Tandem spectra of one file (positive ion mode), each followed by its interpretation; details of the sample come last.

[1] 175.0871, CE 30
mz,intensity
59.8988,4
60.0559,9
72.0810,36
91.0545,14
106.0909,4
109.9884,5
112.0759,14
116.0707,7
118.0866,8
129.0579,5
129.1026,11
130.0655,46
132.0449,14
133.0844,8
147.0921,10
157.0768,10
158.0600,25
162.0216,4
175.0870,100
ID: Ion formula probably C10H11N2O+. Confidence 0.59.
Peak assignments: 91.0545 C7H7+; 130.0655 C9H8N+; 132.0449 C8H6NO+; 147.0921 C9H11N2+; 157.0768 C10H9N2+; 158.0600 C10H8NO+; 175.0870 precursor

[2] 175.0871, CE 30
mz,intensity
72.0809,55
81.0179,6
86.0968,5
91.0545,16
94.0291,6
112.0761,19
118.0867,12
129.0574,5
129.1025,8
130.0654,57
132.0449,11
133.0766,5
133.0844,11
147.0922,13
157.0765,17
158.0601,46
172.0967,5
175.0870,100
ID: Ion formula probably C10H11N2O+. Confidence 0.59.
Peak assignments: 91.0545 C7H7+; 94.0291 C5H4NO+; 130.0654 C9H8N+; 132.0449 C8H6NO+; 133.0766 C8H9N2+; 147.0922 C9H11N2+; 157.0765 C10H9N2+; 158.0601 C10H8NO+; 175.0870 precursor

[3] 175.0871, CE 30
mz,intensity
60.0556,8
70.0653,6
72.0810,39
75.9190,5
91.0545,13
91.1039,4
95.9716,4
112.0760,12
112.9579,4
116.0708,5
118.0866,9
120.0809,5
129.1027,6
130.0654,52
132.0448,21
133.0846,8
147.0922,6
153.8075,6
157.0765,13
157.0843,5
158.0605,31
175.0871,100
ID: Ion formula probably C10H11N2O+. Confidence 0.59.
Peak assignments: 70.0653 C4H8N+; 91.0545 C7H7+; 120.0809 C8H10N+; 130.0654 C9H8N+; 132.0448 C8H6NO+; 147.0922 C9H11N2+; 157.0765 C10H9N2+; 158.0605 C10H8NO+; 175.0871 precursor

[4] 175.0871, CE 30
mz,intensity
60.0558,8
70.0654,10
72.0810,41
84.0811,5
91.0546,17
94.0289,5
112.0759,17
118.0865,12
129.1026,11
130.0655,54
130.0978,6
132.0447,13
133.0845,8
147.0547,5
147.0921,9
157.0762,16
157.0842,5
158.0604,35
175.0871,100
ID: Ion formula probably C10H11N2O+. Confidence 0.59.
Peak assignments: 70.0654 C4H8N+; 91.0546 C7H7+; 94.0289 C5H4NO+; 130.0655 C9H8N+; 132.0447 C8H6NO+; 147.0547 C8H7N2O+; 147.0921 C9H11N2+; 157.0762 C10H9N2+; 158.0604 C10H8NO+; 175.0871 precursor

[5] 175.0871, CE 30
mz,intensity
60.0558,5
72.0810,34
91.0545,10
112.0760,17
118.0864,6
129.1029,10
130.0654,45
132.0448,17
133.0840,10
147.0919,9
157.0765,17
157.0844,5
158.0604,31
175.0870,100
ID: Ion formula probably C10H11N2O+. Confidence 0.59.
Peak assignments: 91.0545 C7H7+; 130.0654 C9H8N+; 132.0448 C8H6NO+; 147.0919 C9H11N2+; 157.0765 C10H9N2+; 158.0604 C10H8NO+; 175.0870 precursor

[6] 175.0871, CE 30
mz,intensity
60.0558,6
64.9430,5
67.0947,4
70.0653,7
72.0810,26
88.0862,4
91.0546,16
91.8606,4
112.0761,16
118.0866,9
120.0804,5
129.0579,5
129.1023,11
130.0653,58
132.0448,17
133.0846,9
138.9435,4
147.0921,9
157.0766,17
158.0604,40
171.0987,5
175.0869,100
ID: Ion formula probably C10H11N2O+. Confidence 0.59.
Peak assignments: 70.0653 C4H8N+; 91.0546 C7H7+; 120.0804 C8H10N+; 130.0653 C9H8N+; 132.0448 C8H6NO+; 147.0921 C9H11N2+; 157.0766 C10H9N2+; 158.0604 C10H8NO+; 175.0869 precursor

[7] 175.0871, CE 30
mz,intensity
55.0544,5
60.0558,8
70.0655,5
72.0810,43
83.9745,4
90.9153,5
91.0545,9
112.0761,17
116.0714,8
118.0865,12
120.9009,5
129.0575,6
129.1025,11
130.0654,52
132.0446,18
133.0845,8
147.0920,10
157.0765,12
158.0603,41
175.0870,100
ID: Ion formula probably C10H11N2O+. Confidence 0.59.
Peak assignments: 55.0544 C4H7+; 70.0655 C4H8N+; 91.0545 C7H7+; 129.0575 C9H7N+•; 130.0654 C9H8N+; 132.0446 C8H6NO+; 147.0920 C9H11N2+; 157.0765 C10H9N2+; 158.0603 C10H8NO+; 175.0870 precursor
Chance of each structure for C10H10N2O [M+H]+: indole-3-acetamide, NC(=O)Cc1c[nH]c2ccccc12, p=0.29; not listed, p=0.71

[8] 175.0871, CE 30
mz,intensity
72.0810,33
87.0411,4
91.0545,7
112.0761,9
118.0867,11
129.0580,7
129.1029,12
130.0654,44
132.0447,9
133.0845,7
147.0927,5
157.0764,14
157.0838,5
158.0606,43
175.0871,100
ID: Ion formula probably C10H11N2O+. Confidence 0.59.
Peak assignments: 91.0545 C7H7+; 129.0580 C9H7N+•; 130.0654 C9H8N+; 132.0447 C8H6NO+; 147.0927 C9H11N2+; 157.0764 C10H9N2+; 158.0606 C10H8NO+; 175.0871 precursor

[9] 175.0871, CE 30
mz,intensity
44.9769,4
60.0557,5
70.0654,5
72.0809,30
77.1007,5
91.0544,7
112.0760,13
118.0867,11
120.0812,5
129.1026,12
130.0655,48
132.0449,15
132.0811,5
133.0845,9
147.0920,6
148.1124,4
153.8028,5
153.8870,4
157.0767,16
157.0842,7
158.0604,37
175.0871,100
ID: Ion formula probably C10H11N2O+. Confidence 0.59.
Peak assignments: 70.0654 C4H8N+; 91.0544 C7H7+; 120.0812 C8H10N+; 130.0655 C9H8N+; 132.0449 C8H6NO+; 132.0811 C9H10N+; 147.0920 C9H11N2+; 157.0767 C10H9N2+; 158.0604 C10H8NO+; 175.0871 precursor

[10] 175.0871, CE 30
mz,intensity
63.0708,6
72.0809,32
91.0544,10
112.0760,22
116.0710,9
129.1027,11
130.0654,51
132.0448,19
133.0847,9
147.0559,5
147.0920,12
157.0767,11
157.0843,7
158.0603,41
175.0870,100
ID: Ion formula probably C10H11N2O+. Confidence 0.59.
Peak assignments: 91.0544 C7H7+; 130.0654 C9H8N+; 132.0448 C8H6NO+; 147.0559 C8H7N2O+; 147.0920 C9H11N2+; 157.0767 C10H9N2+; 158.0603 C10H8NO+; 175.0870 precursor

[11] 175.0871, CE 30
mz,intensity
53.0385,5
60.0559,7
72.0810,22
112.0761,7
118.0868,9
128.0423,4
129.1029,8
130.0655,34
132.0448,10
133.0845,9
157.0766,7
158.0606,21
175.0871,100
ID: Ion formula probably C10H11N2O+. Confidence 0.59.
Peak assignments: 53.0385 C4H5+; 130.0655 C9H8N+; 132.0448 C8H6NO+; 157.0766 C10H9N2+; 158.0606 C10H8NO+; 175.0871 precursor

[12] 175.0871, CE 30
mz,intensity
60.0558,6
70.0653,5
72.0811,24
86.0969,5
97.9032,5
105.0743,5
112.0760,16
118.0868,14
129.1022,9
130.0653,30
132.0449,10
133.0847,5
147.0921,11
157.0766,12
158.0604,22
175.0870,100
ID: Ion formula probably C10H11N2O+. Confidence 0.59.
Peak assignments: 70.0653 C4H8N+; 130.0653 C9H8N+; 132.0449 C8H6NO+; 147.0921 C9H11N2+; 157.0766 C10H9N2+; 158.0604 C10H8NO+; 175.0870 precursor

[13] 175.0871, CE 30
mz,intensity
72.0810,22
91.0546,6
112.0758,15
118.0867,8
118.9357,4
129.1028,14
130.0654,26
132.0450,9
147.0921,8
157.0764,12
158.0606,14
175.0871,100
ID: Ion formula probably C10H11N2O+. Confidence 0.59.
Peak assignments: 91.0546 C7H7+; 130.0654 C9H8N+; 132.0450 C8H6NO+; 147.0921 C9H11N2+; 157.0764 C10H9N2+; 158.0606 C10H8NO+; 175.0871 precursor

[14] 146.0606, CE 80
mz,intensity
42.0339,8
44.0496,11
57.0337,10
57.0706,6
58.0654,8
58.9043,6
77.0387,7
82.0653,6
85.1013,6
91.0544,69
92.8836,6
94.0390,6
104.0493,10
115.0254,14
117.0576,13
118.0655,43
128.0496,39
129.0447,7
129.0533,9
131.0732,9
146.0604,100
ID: Ion formula probably C9H8NO+. Possibly formed in the source. Confidence 0.79.
Peak assignments: 42.0339 C2H4N+; 57.0337 C3H5O+; 77.0387 C6H5+; 91.0544 C7H7+; 104.0493 C7H6N+; 117.0576 C8H7N+•; 118.0655 C8H8N+; 128.0496 C9H6N+; 146.0604 precursor

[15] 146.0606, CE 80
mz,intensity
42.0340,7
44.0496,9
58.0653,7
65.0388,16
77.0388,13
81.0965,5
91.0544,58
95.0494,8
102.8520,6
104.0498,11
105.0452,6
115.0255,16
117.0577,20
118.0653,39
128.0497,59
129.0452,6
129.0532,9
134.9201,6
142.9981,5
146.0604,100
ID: Ion formula probably C9H8NO+. Confidence 0.79.
Peak assignments: 42.0340 C2H4N+; 65.0388 C5H5+; 77.0388 C6H5+; 91.0544 C7H7+; 104.0498 C7H6N+; 117.0577 C8H7N+•; 118.0653 C8H8N+; 128.0497 C9H6N+; 146.0604 precursor

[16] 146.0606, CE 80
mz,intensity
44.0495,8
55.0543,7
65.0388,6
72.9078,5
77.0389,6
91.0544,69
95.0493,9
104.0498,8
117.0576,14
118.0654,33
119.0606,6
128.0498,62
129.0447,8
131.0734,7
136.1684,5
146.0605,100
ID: Ion formula probably C9H8NO+. Confidence 0.79.
Peak assignments: 65.0388 C5H5+; 77.0389 C6H5+; 91.0544 C7H7+; 104.0498 C7H6N+; 117.0576 C8H7N+•; 118.0654 C8H8N+; 128.0498 C9H6N+; 146.0605 precursor

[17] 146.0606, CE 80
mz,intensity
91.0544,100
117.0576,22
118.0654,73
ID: Ion formula C9H8NO+; adduct and structure open. Confidence 1.00.
Peak assignments: 91.0544 C7H7+; 117.0576 C8H7N+•; 118.0654 C8H8N+

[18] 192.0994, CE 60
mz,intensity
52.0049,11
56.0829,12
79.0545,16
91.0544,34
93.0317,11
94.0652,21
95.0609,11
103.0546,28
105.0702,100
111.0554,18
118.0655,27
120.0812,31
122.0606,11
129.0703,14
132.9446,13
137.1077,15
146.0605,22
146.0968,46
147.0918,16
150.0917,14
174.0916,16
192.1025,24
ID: Ion formula C11H14NO2+; adduct and structure open. Confidence 0.92.
Peak assignments: 79.0545 C6H7+; 91.0544 C7H7+; 94.0652 C6H8N+; 103.0546 C8H7+; 105.0702 C8H9+; 118.0655 C8H8N+; 120.0812 C8H10N+; 122.0606 C7H8NO+; 129.0703 C10H9+; 146.0605 C9H8NO+; 146.0968 C10H12N+; 150.0917 C9H12NO+; 174.0916 C11H12NO+; 192.1025 precursor

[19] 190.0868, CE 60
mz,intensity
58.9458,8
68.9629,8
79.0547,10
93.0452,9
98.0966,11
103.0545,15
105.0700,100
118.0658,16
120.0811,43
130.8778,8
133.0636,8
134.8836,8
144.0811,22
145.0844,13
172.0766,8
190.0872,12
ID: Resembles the [M+H]+ spectrum of 6-Methylcoumarin (Cc1ccc2oc(=O)ccc2c1, m/z 161.0597); the precursor differs by +CH3N. So [M+H]+ of C11H11NO2. Treat the relationship as a lead only.
Peak assignments: 79.0547 C6H7+; 103.0545 C8H7+; 105.0700 C8H9+; 120.0811 C8H10N+; 144.0811 C10H10N+; 190.0872 precursor

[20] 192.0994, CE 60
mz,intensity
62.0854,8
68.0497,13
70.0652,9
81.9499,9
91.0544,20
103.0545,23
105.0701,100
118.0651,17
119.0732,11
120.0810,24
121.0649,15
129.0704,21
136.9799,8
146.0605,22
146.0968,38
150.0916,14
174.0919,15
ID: Ion formula C11H14NO2+; adduct and structure open. Confidence 0.92.
Peak assignments: 68.0497 C4H6N+; 70.0652 C4H8N+; 91.0544 C7H7+; 103.0545 C8H7+; 105.0701 C8H9+; 118.0651 C8H8N+; 119.0732 C8H9N+•; 120.0810 C8H10N+; 121.0649 C8H9O+; 129.0704 C10H9+; 146.0605 C9H8NO+; 146.0968 C10H12N+; 150.0916 C9H12NO+; 174.0919 C11H12NO+

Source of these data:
Species: Bacteroides uniformis
Instrument: Thermo Orbitrap Exploris 480
Strain: strain C1
Medium: tryptic soy broth
Material: culture supernatant
Sample metadata: condition: MECFS; chromatography: Reversed phase; CORTECS UPLC T3 (50 x 2.1mm, 1.6um); sample source: Human gut bacteria
Project: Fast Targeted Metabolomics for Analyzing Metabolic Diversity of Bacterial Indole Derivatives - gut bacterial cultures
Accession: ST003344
